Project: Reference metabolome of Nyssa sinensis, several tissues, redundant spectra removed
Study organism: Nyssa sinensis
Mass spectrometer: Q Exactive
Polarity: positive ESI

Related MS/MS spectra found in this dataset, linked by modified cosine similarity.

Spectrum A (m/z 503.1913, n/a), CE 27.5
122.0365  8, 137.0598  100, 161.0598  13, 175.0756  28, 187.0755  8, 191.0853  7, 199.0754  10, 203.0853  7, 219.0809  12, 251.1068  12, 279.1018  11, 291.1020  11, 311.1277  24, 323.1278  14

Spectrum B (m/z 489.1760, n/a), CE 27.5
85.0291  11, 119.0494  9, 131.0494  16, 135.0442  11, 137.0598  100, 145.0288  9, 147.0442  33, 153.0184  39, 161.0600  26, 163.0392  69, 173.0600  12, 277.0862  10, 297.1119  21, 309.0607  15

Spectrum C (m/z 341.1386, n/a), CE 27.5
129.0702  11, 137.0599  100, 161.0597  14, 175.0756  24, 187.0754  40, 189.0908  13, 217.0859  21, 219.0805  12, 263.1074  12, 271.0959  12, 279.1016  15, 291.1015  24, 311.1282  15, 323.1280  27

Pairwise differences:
A = C +C6H10O5 (162.0527)
A = B +CH2 (14.0153)

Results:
A: Neutral formula C26H32O11 ([M+H-H2O]+); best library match Dehydrodiconiferyl alcohol 4-O-beta-D-glucopyranoside, SMILES COc1cc(C2Oc3c(OC)cc(C=CCO)cc3C2CO)ccc1OC1OC(CO)C(O)C(O)C1O. A positional isomer or stereoisomer could give the same spectrum. Belongs to Phenylpropanoids and polyketides / 2-arylbenzofuran flavonoids.
C: Composition C20H21O5+; not identified further. Estimated probability 1.00.
B: Composition C25H29O10+; not identified further. Estimated probability 0.98.
